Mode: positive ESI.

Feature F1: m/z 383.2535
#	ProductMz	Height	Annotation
1	383.253	726	C20H35N2O5+ precursor
2	365.244	999	C20H33N2O4+ (loss of H2O)
3	347.233	355	C20H31N2O3+ (loss of 2 H2O)
4	329.221	55
5	305.278	56
6	237.160	71	C13H21N2O2+
ID: Ion C20H35N2O5+, likely [M+H]+ of C20H34N2O5; structure open. (p = 0.90). It comes off at 5.1 min.
Ranked candidates for C20H34N2O5 [M+H]+: 0.18 CCCCCC(O)c1c(C=CC(O)C(O)CCCC(=O)OC)nc(C)n1C; 0.06 CC1(C(O)CCN2C(=O)NC(=O)C2CCCCCCC(=O)O)CCCCC1; 0.06 CC1(CCCCCCC(=O)O)C(=O)NC(=O)N1CCC(O)C1CCCCC1; 0.04 CC1CCC(C(O)CCn2c(CCCCCCC(=O)O)c(O)[nH]c2=O)CC1; 0.66 not listed

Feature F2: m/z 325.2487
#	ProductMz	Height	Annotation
1	325.249	999	C18H33N2O3+ precursor
2	307.238	635	C18H31N2O2+ (loss of H2O)
3	307.208	40
4	289.227	284	C18H29N2O+ (loss of 2 H2O)
5	223.144	49	C12H19N2O2+
6	205.134	28
7	177.139	74	C11H17N2+
ID: Ion C18H33N2O3+, likely [M+H]+ of C18H32N2O3; structure open. (p = 0.91). It comes off at 5.5 min.

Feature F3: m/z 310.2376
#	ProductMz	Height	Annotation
1	310.238	999	C18H32NO3+ precursor
2	305.379	35
3	292.227	529	C18H30NO2+ (loss of H2O)
4	274.217	29	C18H28NO+ (loss of 2 H2O)
5	211.133	318	C12H19O3+ (loss of C6H13N)
6	195.138	37	C12H19O2+
7	193.122	210	C12H17O2+
8	175.112	55
9	149.096	21	C10H13O+
10	138.128	93	C9H16N+
11	131.085	32	C10H11+
12	119.086	32	C9H11+
13	111.080	30	C7H11O+
14	97.065	24	C6H9O+
15	95.050	47	C6H7O+
16	83.086	50	C6H11+
17	81.034	85	C5H5O+
18	79.055	21	C6H7+
ID: Composition C18H32NO3+; not identified further. (p = 0.98). It comes off at 5.6 min.

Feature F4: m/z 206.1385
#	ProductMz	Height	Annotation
1	189.112	999	C9H17O4+ (loss of NH3)
2	171.102	355	C9H15O3+ (loss of H2O + NH3)
3	153.091	48	C9H13O2+ (loss of 2 H2O + NH3)
4	135.081	43	C9H11O+ (loss of H9NO3)
5	125.096	490	C8H13O+ (loss of CH7NO3)
6	107.086	85	C8H11+ (loss of CH9NO4)
7	97.102	326	C7H13+
8	83.086	73	C6H11+
ID: Ion C9H20NO4+, likely [M+NH4]+ of C9H16O4; structure open. (p = 0.97). It comes off at 5.6 min.
Ranked candidates for C9H16O4 [M+NH4]+: 0.28 Azelaic acid, O=C(O)CCCCCCCC(=O)O; 0.72 not listed

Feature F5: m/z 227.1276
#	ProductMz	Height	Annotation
1	227.128	297	C12H19O4+ precursor
2	209.118	161	C12H17O3+ (loss of H2O)
3	191.107	458	C12H15O2+ (loss of 2 H2O)
4	181.122	811	C11H17O2+ (loss of CH2O2)
5	173.096	231	C12H13O+ (loss of 3 H2O)
6	163.112	866	C11H15O+ (loss of CH2O2 + H2O)
7	158.012	117
8	153.127	686	C10H17O+ (loss of C2H2O3)
9	145.102	217	C11H13+ (loss of CH6O4)
10	140.002	129
11	135.117	350	C10H15+ (loss of C2H4O4)
12	134.997	134
13	131.086	91	C10H11+ (loss of C2H8O4)
14	121.102	112	C9H13+
15	119.086	80	C9H11+
16	116.986	276
17	111.081	301	C7H11O+
18	111.044	999	C6H7O2+
19	109.102	234	C8H13+
20	107.086	147	C8H11+
21	98.976	435
22	97.065	118	C6H9O+
23	95.086	93	C7H11+
24	93.070	187	C7H9+
25	84.960	202
26	83.050	291	C5H7O+
27	81.071	151	C6H9+
28	79.055	91	C6H7+
ID: Composition C12H19O4+; not identified further. May be an in-source fragment. (p = 1.00). It comes off at 5.9 min.

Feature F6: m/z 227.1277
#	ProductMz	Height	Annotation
1	227.128	976	C12H19O4+ precursor
2	209.117	96	C12H17O3+ (loss of H2O)
3	181.123	178	C11H17O2+ (loss of CH2O2)
4	163.112	999	C11H15O+ (loss of CH2O2 + H2O)
5	158.013	88
6	145.101	326	C11H13+ (loss of CH6O4)
7	140.002	58
8	135.117	611	C10H15+ (loss of C2H4O4)
9	134.997	61
10	125.060	41	C7H9O2+
11	121.102	106	C9H13+
12	121.065	42	C8H9O+
13	119.086	97	C9H11+
14	117.070	53	C9H9+
15	116.987	137
16	107.086	206	C8H11+
17	107.050	67	C7H7O+
18	99.045	40	C5H7O2+
19	98.976	245
20	95.086	277	C7H11+
21	93.070	205	C7H9+
22	91.055	48	C7H7+
23	84.960	91
24	83.086	72	C6H11+
25	81.071	115	C6H9+
26	79.055	118	C6H7+
ID: Ion C12H19O4+, likely [M+H]+ of C12H18O4; structure open. (p = 0.89). It comes off at 6.3 min.

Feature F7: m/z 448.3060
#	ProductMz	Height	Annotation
1	448.306	161	C26H42NO5+ precursor
2	348.218	49	C20H30NO4+
3	290.212	653	C18H28NO2+
4	276.196	999	C17H26NO2+
5	272.202	53	C18H26NO+
6	258.185	42
ID: Composition C26H42NO5+; not identified further. (p = 0.99). It comes off at 6.3 min.

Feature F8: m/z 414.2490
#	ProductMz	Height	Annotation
1	414.248	749	C21H36NO7+ precursor
2	396.238	999	C21H34NO6+ (loss of H2O)
3	378.228	268	C21H32NO5+ (loss of 2 H2O)
4	354.228	157	C19H32NO5+ (loss of C2H4O2)
5	336.216	92
6	293.213	83	C18H29O3+
7	229.118	56
8	227.128	88	C12H19O4+
9	226.144	184	C12H20NO3+
10	219.155	48
11	209.118	54	C12H17O3+
12	184.133	192	C10H18NO2+
13	182.155	90	C11H20NO+
14	170.118	163	C9H16NO2+
15	163.112	98	C11H15O+
16	149.096	71	C10H13O+
17	145.102	63	C11H13+
18	121.102	88	C9H13+
19	118.086	58	C5H12NO2+
20	107.086	53	C8H11+
21	105.080	50
22	97.102	74	C7H13+
ID: Level 4: C21H35NO7 | [M+H]+. It comes off at 6.4 min.

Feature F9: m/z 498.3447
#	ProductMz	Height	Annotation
1	498.344	101	C27H48NO7+ precursor
2	427.324	59
3	311.222	290	C18H31O4+
4	305.674	68
5	293.211	999	C18H29O3+
6	275.201	151	C18H27O2+
7	223.133	119	C13H19O3+
8	211.133	640	C12H19O3+
9	193.123	247	C12H17O2+
10	188.128	62	C9H18NO3+
11	175.112	63	C12H15O+
12	173.118	264	C9H17O3+
13	170.118	204	C9H16NO2+
14	165.128	70	C11H17O+
15	155.107	231	C9H15O2+
16	151.113	88	C10H15O+
17	139.112	339	C9H15O+
18	135.117	53	C10H15+
19	121.102	63	C9H13+
20	119.086	74	C9H11+
21	109.102	176	C8H13+
22	107.086	61	C8H11+
23	95.086	61	C7H11+
24	95.050	109	C6H7O+
25	93.071	56	C7H9+
26	83.086	131	C6H11+
27	81.071	52	C6H9+
28	81.034	91	C5H5O+
ID: Composition C27H48NO7+; not identified further. (p = 0.91). It comes off at 7.1 min.

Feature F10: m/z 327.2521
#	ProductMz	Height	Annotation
1	309.242	76
2	305.712	76
3	295.227	999	C18H31O3+ (loss of CH4O)
4	277.216	560	C18H29O2+ (loss of CH6O2)
5	259.206	93	C18H27O+ (loss of CH8O3)
6	179.143	113	C12H19O+
7	169.122	212	C10H17O2+
8	163.112	77	C11H15O+
9	161.132	103	C12H17+
10	151.112	71	C10H15O+
11	145.102	71	C11H13+
12	141.128	336	C9H17O+
13	135.117	142	C10H15+
14	133.101	86	C10H13+
15	127.112	79	C8H15O+
16	125.096	113	C8H13O+
17	121.101	71	C9H13+
18	119.086	70	C9H11+
19	109.101	133	C8H13+
20	107.086	108	C8H11+
21	99.081	182	C6H11O+
22	98.985	107
23	97.102	93	C7H13+
24	95.086	138	C7H11+
25	93.071	192	C7H9+
26	83.086	69	C6H11+
27	81.071	182	C6H9+
28	79.055	80	C6H7+
ID: Ion C19H35O4+, likely [M+H]+ of C19H34O4; structure open. (p = 0.93). It comes off at 7.5 min.
Ranked candidates for C19H34O4 [M+H]+: 0.22 methyl 9,12-dioxooctadecanoate, CCCCCCC(=O)CCC(=O)CCCCCCCC(=O)OC; 0.03 methyl 8,11-dioxooctadecanoate, CCCCCCCC(=O)CCC(=O)CCCCCCC(=O)OC; 0.75 not listed

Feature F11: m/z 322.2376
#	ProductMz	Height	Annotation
1	322.238	506	C19H32NO3+ precursor
2	305.669	41
3	290.212	750	C18H28NO2+ (loss of CH4O)
4	287.236	48
5	269.227	57
6	262.216	59	C17H28NO+ (loss of C2H4O2)
7	224.165	116	C13H22NO2+ (loss of C6H10O)
8	203.128	231
9	192.138	999	C12H18NO+
10	164.107	456	C10H14NO+
11	153.091	85	C9H13O2+
12	151.096	63
13	138.128	64	C9H16N+
14	135.081	120	C9H11O+
15	125.096	369	C8H13O+
16	109.102	59	C8H13+
17	107.086	162	C8H11+
18	99.081	252	C6H11O+
19	97.102	218	C7H13+
20	89.060	91
21	83.086	56	C6H11+
22	79.055	73	C6H7+
ID: Ion C19H32NO3+, likely [M+H]+ of C19H31NO3; structure open. Class: Organooxygen compounds. (p = 0.98). It comes off at 8.0 min.

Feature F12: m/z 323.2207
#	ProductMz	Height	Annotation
1	291.195	278
2	245.190	74	C17H25O+ (loss of C2H6O3)
3	193.122	999	C12H17O2+
4	171.102	67	C9H15O3+
5	165.091	214	C10H13O2+
6	125.096	67	C8H13O+
7	109.102	54	C8H13+
8	107.086	84	C8H11+
9	99.081	61	C6H11O+
10	81.071	53	C6H9+
ID: Ion C19H31O4+, likely [M+H]+ of C19H30O4; structure open. (p = 0.95). It comes off at 8.1 min.

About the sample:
Organism or sample type: Mus musculus
Instrument: Q Exactive
Extract: methanol-water (4:1)
Time: day 68
Health: healthy
Method: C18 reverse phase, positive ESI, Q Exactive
Treatment: iron-enriched diet (0.6% Fe)
Material: feces
Data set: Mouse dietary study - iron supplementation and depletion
